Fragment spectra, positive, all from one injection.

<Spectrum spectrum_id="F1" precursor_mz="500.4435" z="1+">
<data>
  <p mz="95.0847" h="12" annotation="C7H11+"/>
  <p mz="109.1016" h="15" annotation="C8H13+"/>
  <p mz="123.1163" h="9" annotation="C9H15+"/>
  <p mz="135.1180" h="8" annotation="C10H15+"/>
  <p mz="137.1312" h="7" annotation="C10H17+"/>
  <p mz="149.1307" h="17"/>
  <p mz="163.1504" h="11"/>
  <p mz="177.1648" h="11" annotation="C13H21+"/>
  <p mz="191.1794" h="10" annotation="C14H23+"/>
  <p mz="203.1805" h="25" annotation="C15H23+"/>
  <p mz="205.1954" h="12" annotation="C15H25+"/>
  <p mz="217.1959" h="12" annotation="C16H25+"/>
  <p mz="219.2157" h="16"/>
  <p mz="231.2104" h="10" annotation="C17H27+"/>
  <p mz="245.2249" h="7" annotation="C18H29+"/>
  <p mz="299.2769" h="12"/>
  <p mz="423.3999" h="100" annotation="C31H51+ (loss of C2H7NO2)"/>
  <p mz="424.4036" h="12"/>
</data>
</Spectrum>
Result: C33H58NO2+; most likely C33H54O2 as [M+NH4]+. No structure assigned. RT = 19.8 min

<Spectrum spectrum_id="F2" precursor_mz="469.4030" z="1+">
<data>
  <p mz="95.0858" h="17" annotation="C7H11+"/>
  <p mz="109.1007" h="23" annotation="C8H13+"/>
  <p mz="119.0847" h="8" annotation="C9H11+"/>
  <p mz="123.1167" h="20" annotation="C9H15+"/>
  <p mz="135.1191" h="10"/>
  <p mz="149.1318" h="23"/>
  <p mz="163.1475" h="17" annotation="C12H19+"/>
  <p mz="189.1626" h="9" annotation="C14H21+"/>
  <p mz="191.1798" h="100" annotation="C14H23+"/>
  <p mz="192.1822" h="10"/>
  <p mz="203.1789" h="10" annotation="C15H23+"/>
  <p mz="205.1948" h="13" annotation="C15H25+"/>
  <p mz="217.1973" h="11"/>
  <p mz="219.2102" h="59" annotation="C16H27+"/>
  <p mz="313.2846" h="11" annotation="C23H37+"/>
  <p mz="409.3837" h="89" annotation="C30H49+ (loss of C2H4O2)"/>
  <p mz="410.3871" h="20"/>
  <p mz="469.4050" h="56" annotation="C32H53O2+ precursor"/>
</data>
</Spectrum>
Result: C32H53O2+; most likely C32H52O2 as [M+H]+. No structure assigned. Likely class: Prenol lipids. RT = 19.6 min.
Candidates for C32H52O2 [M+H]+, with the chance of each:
- beta-amyrin acetate, CC(=O)OC1CCC2(C)C(CCC3(C)C2CC=C2C4CC(C)(C)CCC4(C)CCC23C)C1(C)C: 7%
- CC(=O)OC1CCC2(C)C(CCC3(C)C2CC=C2C4C(C)C(C)CCC4(C)CCC23C)C1(C)C: 7%
- none of these: 86%

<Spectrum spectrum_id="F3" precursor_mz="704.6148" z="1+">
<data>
  <p mz="95.0864" h="12" annotation="C7H11+"/>
  <p mz="109.1009" h="27" annotation="C8H13+"/>
  <p mz="135.1146" h="39" annotation="C10H15+"/>
  <p mz="159.1125" h="13"/>
  <p mz="161.1330" h="18"/>
  <p mz="175.1466" h="20" annotation="C13H19+"/>
  <p mz="187.1451" h="23"/>
  <p mz="189.1596" h="35"/>
  <p mz="191.1772" h="100" annotation="C14H23+"/>
  <p mz="203.1797" h="22" annotation="C15H23+"/>
  <p mz="217.1917" h="52"/>
  <p mz="299.2732" h="23" annotation="C22H35+"/>
  <p mz="325.2842" h="50"/>
  <p mz="343.2975" h="43" annotation="C24H39O+"/>
  <p mz="407.3620" h="51"/>
  <p mz="441.3713" h="19"/>
  <p mz="635.5695" h="21"/>
  <p mz="669.5746" h="12" annotation="C44H77O4+ (loss of H2O + NH3)"/>
</data>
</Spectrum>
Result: C44H82NO5+; most likely C44H78O5 as [M+NH4]+. No structure assigned. RT = 19.6 min

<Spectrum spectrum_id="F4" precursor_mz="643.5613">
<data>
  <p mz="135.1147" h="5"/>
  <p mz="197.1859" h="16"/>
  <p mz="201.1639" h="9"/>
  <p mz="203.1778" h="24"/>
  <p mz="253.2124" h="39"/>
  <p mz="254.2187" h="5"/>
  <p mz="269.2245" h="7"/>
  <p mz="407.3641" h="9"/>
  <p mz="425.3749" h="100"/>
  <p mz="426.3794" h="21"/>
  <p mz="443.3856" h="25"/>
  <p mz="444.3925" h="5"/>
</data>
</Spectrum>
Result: Not annotated. RT = 19.6 min

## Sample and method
Organism or sample type: Euphorbia milii
Mass spectrometer: Maxis II q-TOF
Preparation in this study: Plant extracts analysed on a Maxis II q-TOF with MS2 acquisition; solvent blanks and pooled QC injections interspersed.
Dataset: Various plant parts
Repository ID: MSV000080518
